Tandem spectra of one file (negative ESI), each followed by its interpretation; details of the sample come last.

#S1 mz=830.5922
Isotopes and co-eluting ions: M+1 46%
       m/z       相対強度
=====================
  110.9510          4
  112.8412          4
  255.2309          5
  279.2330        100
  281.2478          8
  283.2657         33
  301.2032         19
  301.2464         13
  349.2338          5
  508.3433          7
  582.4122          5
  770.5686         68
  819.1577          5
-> Lipid: PC 18:0_18:2 (C44H84NO8P, [M+HCOO]-). It comes off at 16.8 min. Collision energy 25.
Assigned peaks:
- m/z 279.2330 C18H31O2-
- m/z 281.2478 C18H33O2-
- m/z 582.4122 C29H61NO8P-
- m/z 770.5686 C43H81NO8P- loss of C2H4O2

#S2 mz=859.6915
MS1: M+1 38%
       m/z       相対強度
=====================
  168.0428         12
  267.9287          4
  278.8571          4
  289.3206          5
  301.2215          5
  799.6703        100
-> SM 42:1;O2, C47H95N2O6P, [M+HCOO]-; sphingomyelin by its class-specific fragments. It comes off at 16.8 min. Collision energy 25.
Assigned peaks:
- m/z 168.0428 C4H11NO4P-
- m/z 799.6703 C46H92N2O6P- loss of C2H4O2

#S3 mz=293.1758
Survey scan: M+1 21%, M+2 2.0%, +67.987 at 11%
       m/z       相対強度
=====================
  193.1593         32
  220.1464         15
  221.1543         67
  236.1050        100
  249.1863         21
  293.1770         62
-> Formula only (level 4): ion C17H25O4-; adduct uncertain. It comes off at 16.8 min. Collision energy 25.
Assigned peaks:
- m/z 193.1593 C13H21O-
- m/z 220.1464 C14H20O2-•
- m/z 221.1543 C14H21O2- loss of C3H4O2
- m/z 236.1050 C13H16O4-•
- m/z 249.1863 C16H25O2- loss of CO2
- m/z 293.1770 C17H25O4- (precursor)

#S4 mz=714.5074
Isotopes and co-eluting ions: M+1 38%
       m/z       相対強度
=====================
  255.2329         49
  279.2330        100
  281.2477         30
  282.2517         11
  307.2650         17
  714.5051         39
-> C39H73NO8P-; most likely C39H74NO8P as [M-H]-. No structure assigned. Likely class: Glycerophospholipids. (p = 0.95). It comes off at 16.8 min. Collision energy 25.
Assigned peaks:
- m/z 255.2329 C16H31O2-
- m/z 279.2330 C18H31O2-
- m/z 281.2477 C18H33O2-
- m/z 714.5051 C39H73NO8P- (precursor)

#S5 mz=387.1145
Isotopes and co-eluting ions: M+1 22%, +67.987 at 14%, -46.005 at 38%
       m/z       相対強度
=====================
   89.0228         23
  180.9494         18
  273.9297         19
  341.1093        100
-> Composition C13H23O13-; not identified further. (p = 1.00). It comes off at 16.8 min. Collision energy 25.
Assigned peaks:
- m/z 341.1093 C12H21O11- loss of CH2O2

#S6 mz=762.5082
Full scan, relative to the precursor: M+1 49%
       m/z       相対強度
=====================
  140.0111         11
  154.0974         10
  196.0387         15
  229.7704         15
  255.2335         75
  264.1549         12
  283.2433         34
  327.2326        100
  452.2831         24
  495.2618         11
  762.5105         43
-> phosphatidylethanolamine; PE 16:0_22:6; C43H74NO8P; [M-H]-. Chain lengths come from the fragments; sn-positions and double-bond positions are open. It comes off at 16.9 min. Collision energy 25.
Assigned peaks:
- m/z 140.0111 C2H7NO4P-
- m/z 196.0387 C5H11NO5P-
- m/z 255.2335 C16H31O2-
- m/z 283.2433 C21H31-
- m/z 327.2326 C22H31O2-
- m/z 762.5105 C43H73NO8P- (precursor)

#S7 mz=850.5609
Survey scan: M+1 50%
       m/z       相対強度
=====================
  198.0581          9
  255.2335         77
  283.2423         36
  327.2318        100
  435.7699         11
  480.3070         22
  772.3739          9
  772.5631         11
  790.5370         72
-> Fragments are those of a phosphatidylcholine. Mass fits PC 16:0_22:6, C46H80NO8P, as [M+HCOO]-. It comes off at 16.9 min. Collision energy 25.
Assigned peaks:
- m/z 255.2335 C16H31O2-
- m/z 283.2423 C21H31-
- m/z 327.2318 C22H31O2-
- m/z 772.5631 C46H79NO6P- loss of CH2O4
- m/z 790.5370 C45H77NO8P- loss of C2H4O2

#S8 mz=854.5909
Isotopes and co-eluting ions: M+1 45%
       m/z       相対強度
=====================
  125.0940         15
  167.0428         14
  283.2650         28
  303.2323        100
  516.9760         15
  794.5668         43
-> Level 3: PC 18:0_20:4 | C46H84NO8P | [M+HCOO]-. Chain lengths come from the fragments; sn-positions and double-bond positions are open. It comes off at 16.9 min. Collision energy 25.
Assigned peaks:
- m/z 283.2650 C18H35O2-
- m/z 303.2323 C20H31O2-

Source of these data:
Source: Mus musculus
Instrument: Thermo Q Exactive Plus Orbitrap
Study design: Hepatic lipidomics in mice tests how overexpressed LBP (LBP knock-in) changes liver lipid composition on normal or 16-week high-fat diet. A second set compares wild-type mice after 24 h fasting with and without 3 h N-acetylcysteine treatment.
Sample: genotype: wild type; material: liver; method: negative mode, reversed phase C18; treatment: 24 h fasting, no NAC; chromatography: Reversed phase; ACQUITY UPLC CSH C18 (100 x 2.1mm,1.7um)
Title: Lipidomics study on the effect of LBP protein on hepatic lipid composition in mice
